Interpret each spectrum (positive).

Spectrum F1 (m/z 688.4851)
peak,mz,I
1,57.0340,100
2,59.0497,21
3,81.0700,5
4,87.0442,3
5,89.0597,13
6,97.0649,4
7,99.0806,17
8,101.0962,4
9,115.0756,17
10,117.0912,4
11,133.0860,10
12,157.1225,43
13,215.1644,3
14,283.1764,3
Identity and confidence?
Ion C33H70NO13+, likely [M+NH4]+ of C33H66O13; structure open. (p = 0.96). RT = 9.6 min.
Assigned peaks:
  157.1225 C9H17O2+
  133.0860 C6H13O3+
  115.0756 C6H11O2+
  101.0962 C6H13O+
  99.0806 C6H11O+
  89.0597 C4H9O2+
  81.0700 C6H9+
  59.0497 C3H7O+
  57.0340 C3H5O+

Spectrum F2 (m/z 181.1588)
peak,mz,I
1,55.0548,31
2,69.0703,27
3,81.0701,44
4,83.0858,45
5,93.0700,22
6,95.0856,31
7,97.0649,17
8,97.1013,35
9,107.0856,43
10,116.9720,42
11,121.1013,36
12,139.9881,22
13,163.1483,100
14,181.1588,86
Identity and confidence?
Ion formula C12H21O+; adduct and structure open. (p = 1.00). RT = 9.7 min.
Assigned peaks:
  181.1588 precursor
  163.1483 C12H19+ loss of H2O
  121.1013 C9H13+ loss of C3H8O
  107.0856 C8H11+ loss of C4H10O
  97.1013 C7H13+ loss of C5H8O
  97.0649 C6H9O+ loss of C6H12
  95.0856 C7H11+ loss of C5H10O
  93.0700 C7H9+ loss of C5H12O
  83.0858 C6H11+ loss of C6H10O
  81.0701 C6H9+
  69.0703 C5H9+
  55.0548 C4H7+

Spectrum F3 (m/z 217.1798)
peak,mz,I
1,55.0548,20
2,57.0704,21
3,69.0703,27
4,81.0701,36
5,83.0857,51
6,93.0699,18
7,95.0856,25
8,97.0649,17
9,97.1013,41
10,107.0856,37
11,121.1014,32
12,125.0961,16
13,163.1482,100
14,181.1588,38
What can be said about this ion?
Ion C12H25O3+, likely [M+H]+ of C12H24O3; structure open. Class: Fatty Acyls. (p = 0.99). RT = 9.7 min.
Assigned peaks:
  181.1588 C12H21O+ loss of 2 H2O
  163.1482 C12H19+ loss of 3 H2O
  121.1014 C9H13+ loss of C3H12O3
  107.0856 C8H11+
  97.1013 C7H13+
  97.0649 C6H9O+
  95.0856 C7H11+
  93.0699 C7H9+
  83.0857 C6H11+
  81.0701 C6H9+
  69.0703 C5H9+
  57.0704 C4H9+
  55.0548 C4H7+

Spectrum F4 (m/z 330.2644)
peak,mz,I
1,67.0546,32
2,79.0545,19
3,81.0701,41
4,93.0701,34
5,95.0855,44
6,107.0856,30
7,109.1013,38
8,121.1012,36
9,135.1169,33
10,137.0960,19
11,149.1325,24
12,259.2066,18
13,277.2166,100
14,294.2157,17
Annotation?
Ion formula C18H36NO4+; adduct and structure open. (p = 1.00). RT = 9.7 min.
Assigned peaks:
  277.2166 C18H29O2+ loss of 2 H2O + NH3
  259.2066 C18H27O+ loss of H9NO3
  149.1325 C11H17+
  137.0960 C9H13O+
  135.1169 C10H15+
  121.1012 C9H13+
  109.1013 C8H13+
  107.0856 C8H11+
  95.0855 C7H11+
  93.0701 C7H9+
  81.0701 C6H9+
  79.0545 C6H7+
  67.0546 C5H7+

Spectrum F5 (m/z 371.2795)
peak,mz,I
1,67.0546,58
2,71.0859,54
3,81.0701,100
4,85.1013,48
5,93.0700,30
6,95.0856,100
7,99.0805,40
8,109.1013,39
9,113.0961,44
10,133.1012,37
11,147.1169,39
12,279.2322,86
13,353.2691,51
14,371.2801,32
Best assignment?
Ion formula C21H39O5+; adduct and structure open. (p = 0.99). RT = 9.7 min.
Assigned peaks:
  371.2801 precursor
  353.2691 C21H37O4+ loss of H2O
  279.2322 C18H31O2+ loss of C3H8O3
  147.1169 C11H15+
  133.1012 C10H13+
  113.0961 C7H13O+
  109.1013 C8H13+
  99.0805 C6H11O+
  95.0856 C7H11+
  93.0700 C7H9+
  85.1013 C6H13+
  81.0701 C6H9+
  71.0859 C5H11+
  67.0546 C5H7+

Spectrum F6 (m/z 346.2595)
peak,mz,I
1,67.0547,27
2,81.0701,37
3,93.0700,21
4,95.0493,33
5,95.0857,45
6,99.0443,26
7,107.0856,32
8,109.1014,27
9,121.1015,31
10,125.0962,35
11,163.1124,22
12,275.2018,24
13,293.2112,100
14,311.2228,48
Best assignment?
Ion formula C18H36NO5+; adduct and structure open. (p = 1.00). RT = 9.7 min.
Assigned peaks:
  311.2228 C18H31O4+ loss of H2O + NH3
  293.2112 C18H29O3+ loss of 2 H2O + NH3
  275.2018 C18H27O2+ loss of H9NO3
  163.1124 C11H15O+
  125.0962 C8H13O+
  121.1015 C9H13+
  109.1014 C8H13+
  107.0856 C8H11+
  99.0443 C5H7O2+
  95.0857 C7H11+
  95.0493 C6H7O+
  93.0700 C7H9+
  81.0701 C6H9+
  67.0547 C5H7+

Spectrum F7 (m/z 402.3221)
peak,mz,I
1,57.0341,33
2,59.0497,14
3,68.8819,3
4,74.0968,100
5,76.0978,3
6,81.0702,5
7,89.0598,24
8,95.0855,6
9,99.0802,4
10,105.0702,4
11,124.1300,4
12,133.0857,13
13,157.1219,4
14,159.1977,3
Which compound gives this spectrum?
Tentative composition C22H44NO5+. (p = 0.72). RT = 9.8 min.
Assigned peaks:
  99.0802 C6H11O+
  95.0855 C7H11+
  81.0702 C6H9+
  74.0968 C4H12N+
  59.0497 C3H7O+
  57.0341 C3H5O+

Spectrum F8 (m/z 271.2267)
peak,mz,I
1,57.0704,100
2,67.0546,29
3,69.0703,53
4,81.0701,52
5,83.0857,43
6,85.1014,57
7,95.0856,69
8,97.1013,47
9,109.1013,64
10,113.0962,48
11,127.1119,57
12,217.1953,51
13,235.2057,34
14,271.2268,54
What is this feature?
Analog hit: FA 18:2;O | [M+H]+ | delta -26.0157 | -C2H2. 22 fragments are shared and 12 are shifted. Ion C16H31O3+, neutral C16H30O3. Most simply C2H2 fewer, position undetermined. The scaffold is a hypothesis. RT = 9.8 min.
Assigned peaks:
  271.2268 precursor
  235.2057 C16H27O+ loss of 2 H2O
  217.1953 C16H25+ loss of 3 H2O
  127.1119 C8H15O+
  113.0962 C7H13O+
  109.1013 C8H13+
  97.1013 C7H13+
  95.0856 C7H11+
  85.1014 C6H13+
  83.0857 C6H11+
  81.0701 C6H9+
  69.0703 C5H9+
  67.0546 C5H7+
  57.0704 C4H9+

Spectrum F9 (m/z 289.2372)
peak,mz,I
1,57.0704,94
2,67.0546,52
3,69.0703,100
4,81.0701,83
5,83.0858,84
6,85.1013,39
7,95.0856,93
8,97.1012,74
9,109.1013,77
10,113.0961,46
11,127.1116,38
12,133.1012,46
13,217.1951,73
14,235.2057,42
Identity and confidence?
Ion formula C16H33O4+; adduct and structure open. Class: Fatty Acyls. (p = 1.00). RT = 9.8 min.
Assigned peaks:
  235.2057 C16H27O+ loss of 3 H2O
  217.1951 C16H25+ loss of H8O4
  133.1012 C10H13+
  127.1116 C8H15O+
  113.0961 C7H13O+
  109.1013 C8H13+
  97.1012 C7H13+
  95.0856 C7H11+
  85.1013 C6H13+
  83.0858 C6H11+
  81.0701 C6H9+
  69.0703 C5H9+
  67.0546 C5H7+
  57.0704 C4H9+

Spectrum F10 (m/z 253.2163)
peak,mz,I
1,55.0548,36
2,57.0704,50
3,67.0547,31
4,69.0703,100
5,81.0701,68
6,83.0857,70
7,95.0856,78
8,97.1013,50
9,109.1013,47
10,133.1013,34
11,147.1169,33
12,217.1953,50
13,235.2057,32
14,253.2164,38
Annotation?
Ion formula C16H29O2+; adduct and structure open. (p = 1.00). RT = 9.8 min.
Assigned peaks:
  253.2164 precursor
  235.2057 C16H27O+ loss of H2O
  217.1953 C16H25+ loss of 2 H2O
  133.1013 C10H13+
  109.1013 C8H13+
  97.1013 C7H13+
  95.0856 C7H11+
  83.0857 C6H11+
  81.0701 C6H9+
  69.0703 C5H9+
  67.0547 C5H7+
  57.0704 C4H9+
  55.0548 C4H7+

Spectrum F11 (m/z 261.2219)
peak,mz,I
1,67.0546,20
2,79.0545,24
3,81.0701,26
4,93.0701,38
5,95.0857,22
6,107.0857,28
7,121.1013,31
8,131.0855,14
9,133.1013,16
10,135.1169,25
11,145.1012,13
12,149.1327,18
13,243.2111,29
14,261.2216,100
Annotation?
Ion formula C18H29O+; adduct and structure open. Class: Fatty Acyls. (p = 1.00). RT = 9.8 min.
Assigned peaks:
  261.2216 precursor
  243.2111 C18H27+ loss of H2O
  149.1327 C11H17+
  145.1012 C11H13+
  135.1169 C10H15+
  133.1013 C10H13+
  131.0855 C10H11+
  121.1013 C9H13+
  107.0857 C8H11+
  95.0857 C7H11+
  93.0701 C7H9+
  81.0701 C6H9+
  79.0545 C6H7+
  67.0546 C5H7+

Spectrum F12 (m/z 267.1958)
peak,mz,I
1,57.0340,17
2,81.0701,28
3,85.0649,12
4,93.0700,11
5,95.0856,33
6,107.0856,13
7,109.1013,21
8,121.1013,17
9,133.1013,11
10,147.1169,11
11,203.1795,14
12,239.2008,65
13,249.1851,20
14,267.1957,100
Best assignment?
Ion formula C16H27O3+; adduct and structure open. (p = 0.99). RT = 9.8 min.
Assigned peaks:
  267.1957 precursor
  249.1851 C16H25O2+ loss of H2O
  239.2008 C15H27O2+ loss of CO
  203.1795 C15H23+ loss of CH2O2 + H2O
  147.1169 C11H15+
  133.1013 C10H13+
  121.1013 C9H13+
  109.1013 C8H13+
  107.0856 C8H11+
  95.0856 C7H11+
  93.0700 C7H9+
  85.0649 C5H9O+
  81.0701 C6H9+
  57.0340 C3H5O+

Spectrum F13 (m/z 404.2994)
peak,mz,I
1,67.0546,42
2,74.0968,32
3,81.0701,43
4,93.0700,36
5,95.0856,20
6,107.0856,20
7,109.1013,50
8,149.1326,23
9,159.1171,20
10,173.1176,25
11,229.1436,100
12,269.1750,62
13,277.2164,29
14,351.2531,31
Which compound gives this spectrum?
Ion formula C21H42NO6+; adduct and structure open. (p = 0.97). RT = 9.8 min.
Assigned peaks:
  351.2531 C21H35O4+ loss of 2 H2O + NH3
  277.2164 C18H29O2+
  229.1436 C12H21O4+
  173.1176 C9H17O3+
  159.1171 C12H15+
  149.1326 C11H17+
  109.1013 C8H13+
  107.0856 C8H11+
  95.0856 C7H11+
  93.0700 C7H9+
  81.0701 C6H9+
  67.0546 C5H7+

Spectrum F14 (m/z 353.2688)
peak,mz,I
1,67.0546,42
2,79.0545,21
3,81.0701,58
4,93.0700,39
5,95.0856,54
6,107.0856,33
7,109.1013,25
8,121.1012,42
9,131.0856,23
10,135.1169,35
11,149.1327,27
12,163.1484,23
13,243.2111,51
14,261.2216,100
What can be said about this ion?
Ion formula C21H37O4+; adduct and structure open. (p = 1.00). RT = 9.8 min.
Assigned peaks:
  261.2216 C18H29O+ loss of C3H8O3
  243.2111 C18H27+
  163.1484 C12H19+
  149.1327 C11H17+
  135.1169 C10H15+
  131.0856 C10H11+
  121.1012 C9H13+
  109.1013 C8H13+
  107.0856 C8H11+
  95.0856 C7H11+
  93.0700 C7H9+
  81.0701 C6H9+
  79.0545 C6H7+
  67.0546 C5H7+

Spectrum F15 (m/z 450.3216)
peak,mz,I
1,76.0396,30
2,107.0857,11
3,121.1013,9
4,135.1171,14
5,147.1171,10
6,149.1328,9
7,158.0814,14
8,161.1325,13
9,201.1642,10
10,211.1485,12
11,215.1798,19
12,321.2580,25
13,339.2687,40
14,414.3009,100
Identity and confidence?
Glycoursodeoxycholic acid, C26H43NO5, [M+H]+, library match (level 2). SMILES C(NC(=O)CCC(C)C1CCC2C3C(O)CC4CC(O)CCC4(C)C3CCC12C)C(=O)O The isomer glycodeoxycholic acid (CC(CCC(=O)NCC(=O)O)C1CCC2C3CCC4CC(O)CCC4(C)C3CC(O)C12C) fits about as well. RT = 9.8 min.
Assigned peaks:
  414.3009 C26H40NO3+ loss of 2 H2O
  339.2687 C24H35O+
  321.2580 C24H33+
  215.1798 C16H23+
  211.1485 C16H19+
  201.1642 C15H21+
  161.1325 C12H17+
  158.0814 C7H12NO3+
  149.1328 C11H17+
  147.1171 C11H15+
  135.1171 C10H15+
  121.1013 C9H13+
  107.0857 C8H11+
  76.0396 C2H6NO2+

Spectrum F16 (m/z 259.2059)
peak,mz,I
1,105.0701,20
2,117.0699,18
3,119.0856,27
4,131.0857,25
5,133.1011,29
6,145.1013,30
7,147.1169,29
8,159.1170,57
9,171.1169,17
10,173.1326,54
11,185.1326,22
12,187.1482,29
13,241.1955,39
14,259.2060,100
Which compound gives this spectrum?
Precursor ion composition C18H27O+; no structure assigned. RT = 9.8 min.
Assigned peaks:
  259.2060 precursor
  241.1955 C18H25+ loss of H2O
  187.1482 C14H19+ loss of C4H8O
  185.1326 C14H17+ loss of C4H10O
  173.1326 C13H17+ loss of C5H10O
  171.1169 C13H15+ loss of C5H12O
  159.1170 C12H15+
  147.1169 C11H15+
  145.1013 C11H13+
  133.1011 C10H13+
  131.0857 C10H11+
  119.0856 C9H11+
  117.0699 C9H9+
  105.0701 C8H9+

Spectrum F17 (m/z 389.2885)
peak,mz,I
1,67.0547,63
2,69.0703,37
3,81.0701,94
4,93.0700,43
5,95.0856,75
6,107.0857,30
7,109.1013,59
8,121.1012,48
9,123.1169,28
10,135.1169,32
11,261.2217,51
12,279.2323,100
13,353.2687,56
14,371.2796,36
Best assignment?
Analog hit: MG 18:1 | [M+H]+ | delta +31.9898 | +O2. 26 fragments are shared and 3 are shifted. Likely C21H40O6, observed as [M+H]+. The link is tentative. RT = 9.8 min.
Assigned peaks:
  371.2796 C21H39O5+ loss of H2O
  279.2323 C18H31O2+
  135.1169 C10H15+
  123.1169 C9H15+
  121.1012 C9H13+
  109.1013 C8H13+
  107.0857 C8H11+
  95.0856 C7H11+
  93.0700 C7H9+
  81.0701 C6H9+
  69.0703 C5H9+
  67.0547 C5H7+

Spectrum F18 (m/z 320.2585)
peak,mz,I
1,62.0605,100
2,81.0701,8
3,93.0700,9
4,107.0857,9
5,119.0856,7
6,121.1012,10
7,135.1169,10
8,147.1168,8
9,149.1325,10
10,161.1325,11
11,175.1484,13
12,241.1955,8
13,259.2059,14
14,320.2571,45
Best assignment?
Level 3: NAE 18:4 | C20H33NO2 | [M+H]+. RT = 9.9 min.
Assigned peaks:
  320.2571 precursor
  259.2059 C18H27O+ loss of C2H7NO
  241.1955 C18H25+ loss of C2H9NO2
  175.1484 C13H19+
  161.1325 C12H17+
  149.1325 C11H17+
  147.1168 C11H15+
  135.1169 C10H15+
  121.1012 C9H13+
  119.0856 C9H11+
  107.0857 C8H11+
  93.0700 C7H9+
  81.0701 C6H9+
  62.0605 C2H8NO+

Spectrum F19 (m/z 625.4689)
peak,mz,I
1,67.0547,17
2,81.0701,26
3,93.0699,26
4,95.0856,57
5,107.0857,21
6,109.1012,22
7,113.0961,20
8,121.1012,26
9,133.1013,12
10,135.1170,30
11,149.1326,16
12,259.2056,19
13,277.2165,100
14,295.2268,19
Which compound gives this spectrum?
Ion formula C36H65O8+; adduct and structure open. (p = 1.00). RT = 9.9 min.
Assigned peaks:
  295.2268 C18H31O3+
  277.2165 C18H29O2+
  259.2056 C18H27O+
  149.1326 C11H17+
  135.1170 C10H15+
  133.1013 C10H13+
  121.1012 C9H13+
  113.0961 C7H13O+
  109.1012 C8H13+
  107.0857 C8H11+
  95.0856 C7H11+
  93.0699 C7H9+
  81.0701 C6H9+
  67.0547 C5H7+

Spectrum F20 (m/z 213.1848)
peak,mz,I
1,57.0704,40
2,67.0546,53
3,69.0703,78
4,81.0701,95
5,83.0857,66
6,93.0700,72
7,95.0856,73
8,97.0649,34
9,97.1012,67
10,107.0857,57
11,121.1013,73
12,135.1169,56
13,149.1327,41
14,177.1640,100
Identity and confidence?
Ion formula C13H25O2+; adduct and structure open. (p = 1.00). RT = 9.9 min.
Assigned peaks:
  177.1640 C13H21+ loss of 2 H2O
  149.1327 C11H17+ loss of C2H8O2
  135.1169 C10H15+ loss of C3H10O2
  107.0857 C8H11+
  97.1012 C7H13+
  97.0649 C6H9O+
  95.0856 C7H11+
  93.0700 C7H9+
  83.0857 C6H11+
  81.0701 C6H9+
  69.0703 C5H9+
  67.0546 C5H7+
  57.0704 C4H9+
Ranked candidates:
  13-Hydroxytridecanoic acid, O=C(O)CCCCCCCCCCCCO as [M+H-H2O]+ (0.04)
  delta-Tridecalactone, CCCCCCCCC1CCCC(=O)O1 as [M+H]+ (0.04)
  8-hydroxytridecanoic acid, CCCCCC(O)CCCCCCC(=O)O as [M+H-H2O]+ (0.03)
  none of these (0.89)

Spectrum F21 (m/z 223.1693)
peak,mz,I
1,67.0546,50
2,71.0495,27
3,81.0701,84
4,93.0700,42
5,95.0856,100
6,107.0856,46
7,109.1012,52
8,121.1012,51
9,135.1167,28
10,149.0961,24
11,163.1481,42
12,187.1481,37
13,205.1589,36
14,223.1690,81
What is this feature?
Ion formula C14H23O2+; adduct and structure open. (p = 1.00). RT = 9.9 min.
Assigned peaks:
  223.1690 precursor
  205.1589 C14H21O+ loss of H2O
  187.1481 C14H19+ loss of 2 H2O
  163.1481 C12H19+ loss of C2H4O2
  149.0961 C10H13O+ loss of C4H10O
  135.1167 C10H15+ loss of C4H8O2
  121.1012 C9H13+
  109.1012 C8H13+
  107.0856 C8H11+
  95.0856 C7H11+
  93.0700 C7H9+
  81.0701 C6H9+
  71.0495 C4H7O+
  67.0546 C5H7+

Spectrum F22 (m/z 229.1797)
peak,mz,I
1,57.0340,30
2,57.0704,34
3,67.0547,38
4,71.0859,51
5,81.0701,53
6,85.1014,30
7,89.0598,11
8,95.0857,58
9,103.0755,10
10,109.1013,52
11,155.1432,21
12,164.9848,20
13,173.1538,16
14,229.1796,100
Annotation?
Ion formula C13H25O3+; adduct and structure open. (p = 1.00). RT = 10.0 min.
Assigned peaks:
  229.1796 precursor
  173.1538 C10H21O2+ loss of C3H4O
  155.1432 C10H19O+ loss of C3H6O2
  109.1013 C8H13+
  103.0755 C5H11O2+
  95.0857 C7H11+
  85.1014 C6H13+
  81.0701 C6H9+
  71.0859 C5H11+
  67.0547 C5H7+
  57.0704 C4H9+
  57.0340 C3H5O+

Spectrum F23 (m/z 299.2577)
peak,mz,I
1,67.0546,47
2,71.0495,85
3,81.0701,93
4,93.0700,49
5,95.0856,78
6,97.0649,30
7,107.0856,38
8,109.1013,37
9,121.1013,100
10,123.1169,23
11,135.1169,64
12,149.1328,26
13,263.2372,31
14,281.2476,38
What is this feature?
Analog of FA 18:2;O; mass difference +2.0157, +H2. (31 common, 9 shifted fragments) That gives C18H34O3 ([M+H]+). Likely change: two more hydrogens (a reduced form). The formula is firmer than the structure. RT = 10.0 min.
Assigned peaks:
  281.2476 C18H33O2+ loss of H2O
  263.2372 C18H31O+ loss of 2 H2O
  149.1328 C11H17+
  135.1169 C10H15+
  123.1169 C9H15+
  121.1013 C9H13+
  109.1013 C8H13+
  107.0856 C8H11+
  97.0649 C6H9O+
  95.0856 C7H11+
  93.0700 C7H9+
  81.0701 C6H9+
  71.0495 C4H7O+
  67.0546 C5H7+

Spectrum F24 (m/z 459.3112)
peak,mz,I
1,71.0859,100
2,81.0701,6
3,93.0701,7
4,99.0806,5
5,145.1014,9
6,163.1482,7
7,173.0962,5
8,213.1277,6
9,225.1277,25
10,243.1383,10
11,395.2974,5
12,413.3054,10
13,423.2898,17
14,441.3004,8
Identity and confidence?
Ion formula C28H43O5+; adduct and structure open. (p = 0.99). RT = 10.0 min.
Assigned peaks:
  441.3004 C28H41O4+ loss of H2O
  423.2898 C28H39O3+ loss of 2 H2O
  413.3054 C27H41O3+ loss of CH2O2
  243.1383 C16H19O2+
  225.1277 C16H17O+
  213.1277 C15H17O+
  173.0962 C12H13O+
  163.1482 C12H19+
  145.1014 C11H13+
  99.0806 C6H11O+
  93.0701 C7H9+
  81.0701 C6H9+
  71.0859 C5H11+

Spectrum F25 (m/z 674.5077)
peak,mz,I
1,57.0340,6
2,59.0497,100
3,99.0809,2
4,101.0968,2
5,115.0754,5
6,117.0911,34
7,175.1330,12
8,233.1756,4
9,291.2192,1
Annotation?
[M+NH4]+ of C33H68O12: PPG (11), CC(O)COC(C)COC(C)COC(C)COC(C)COC(C)COC(C)COC(C)COC(C)COC(C)COC(C)CO. Class: Organooxygen compounds. (p = 0.94). RT = 10.0 min.
Assigned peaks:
  175.1330 C9H19O3+
  117.0911 C6H13O2+
  115.0754 C6H11O2+
  59.0497 C3H7O+
  57.0340 C3H5O+
Ranked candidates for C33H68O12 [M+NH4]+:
  PPG (11), CC(O)COC(C)COC(C)COC(C)COC(C)COC(C)COC(C)COC(C)COC(C)COC(C)COC(C)CO (0.94)
  none of these (0.06)

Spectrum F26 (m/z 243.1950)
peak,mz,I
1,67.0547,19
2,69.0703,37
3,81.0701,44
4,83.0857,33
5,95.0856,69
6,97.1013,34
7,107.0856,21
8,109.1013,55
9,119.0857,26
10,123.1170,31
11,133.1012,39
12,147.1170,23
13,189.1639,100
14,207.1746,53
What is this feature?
Ion C14H27O3+, likely [M+H]+ of C14H26O3; structure open. (p = 0.92). RT = 10.0 min.
Assigned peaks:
  207.1746 C14H23O+ loss of 2 H2O
  189.1639 C14H21+ loss of 3 H2O
  147.1170 C11H15+ loss of C3H12O3
  133.1012 C10H13+
  123.1170 C9H15+
  119.0857 C9H11+
  109.1013 C8H13+
  107.0856 C8H11+
  97.1013 C7H13+
  95.0856 C7H11+
  83.0857 C6H11+
  81.0701 C6H9+
  69.0703 C5H9+
  67.0547 C5H7+
Ranked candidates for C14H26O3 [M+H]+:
  9-oxotetradecanoic acid, CCCCCC(=O)CCCCCCCC(=O)O (0.26)
  13-keto myristic acid, CC(=O)CCCCCCCCCCCC(=O)O (0.04)
  none of these (0.70)

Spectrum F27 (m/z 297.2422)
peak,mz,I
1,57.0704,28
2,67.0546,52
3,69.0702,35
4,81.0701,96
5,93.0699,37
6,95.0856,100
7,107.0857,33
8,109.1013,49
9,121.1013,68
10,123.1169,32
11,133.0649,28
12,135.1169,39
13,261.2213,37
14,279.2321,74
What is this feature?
Ion formula C18H33O3+; adduct and structure open. (p = 1.00). RT = 10.0 min.
Assigned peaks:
  279.2321 C18H31O2+ loss of H2O
  261.2213 C18H29O+ loss of 2 H2O
  135.1169 C10H15+
  133.0649 C9H9O+
  123.1169 C9H15+
  121.1013 C9H13+
  109.1013 C8H13+
  107.0857 C8H11+
  95.0856 C7H11+
  93.0699 C7H9+
  81.0701 C6H9+
  69.0702 C5H9+
  67.0546 C5H7+
  57.0704 C4H9+

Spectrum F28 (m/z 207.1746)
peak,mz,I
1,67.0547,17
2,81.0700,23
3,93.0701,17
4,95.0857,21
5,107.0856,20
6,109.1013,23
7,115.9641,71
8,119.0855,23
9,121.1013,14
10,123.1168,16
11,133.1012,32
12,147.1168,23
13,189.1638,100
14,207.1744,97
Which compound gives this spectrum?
Ion formula C14H23O+; adduct and structure open. (p = 1.00). RT = 10.0 min.
Assigned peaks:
  207.1744 precursor
  189.1638 C14H21+ loss of H2O
  147.1168 C11H15+ loss of C3H8O
  133.1012 C10H13+ loss of C4H10O
  123.1168 C9H15+ loss of C5H8O
  121.1013 C9H13+ loss of C5H10O
  119.0855 C9H11+ loss of C5H12O
  109.1013 C8H13+ loss of C6H10O
  107.0856 C8H11+
  95.0857 C7H11+
  93.0701 C7H9+
  81.0700 C6H9+
  67.0547 C5H7+

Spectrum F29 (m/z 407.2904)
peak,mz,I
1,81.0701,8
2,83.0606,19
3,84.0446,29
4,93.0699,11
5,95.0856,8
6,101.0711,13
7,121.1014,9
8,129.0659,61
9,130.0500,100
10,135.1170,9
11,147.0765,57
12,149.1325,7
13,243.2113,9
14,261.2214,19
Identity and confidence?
FA 18:3 amide of glutamine, C23H38N2O4, [M+H]+ (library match). RT = 10.0 min.
Assigned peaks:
  261.2214 C18H29O+
  243.2113 C18H27+
  149.1325 C11H17+
  147.0765 C5H11N2O3+
  135.1170 C10H15+
  130.0500 C5H8NO3+
  129.0659 C5H9N2O2+
  121.1014 C9H13+
  101.0711 C4H9N2O+
  95.0856 C7H11+
  93.0699 C7H9+
  84.0446 C4H6NO+
  83.0606 C4H7N2+
  81.0701 C6H9+

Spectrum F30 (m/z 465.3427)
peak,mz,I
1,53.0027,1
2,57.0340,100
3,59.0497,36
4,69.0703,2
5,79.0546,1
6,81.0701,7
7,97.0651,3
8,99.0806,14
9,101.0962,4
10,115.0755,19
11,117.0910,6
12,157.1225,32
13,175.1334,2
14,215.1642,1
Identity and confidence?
Ion formula C24H49O8+; adduct and structure open. (p = 0.99). RT = 10.1 min.
Assigned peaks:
  157.1225 C9H17O2+
  117.0910 C6H13O2+
  115.0755 C6H11O2+
  101.0962 C6H13O+
  99.0806 C6H11O+
  81.0701 C6H9+
  59.0497 C3H7O+
  57.0340 C3H5O+

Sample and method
Mass spectrometer: Q Exactive
This injection: material: Burger; extract: methanol-water 1:1; method: reverse phase C18, positive ESI, Q Exactive
Title: Burger ingredients common human diet
Tags: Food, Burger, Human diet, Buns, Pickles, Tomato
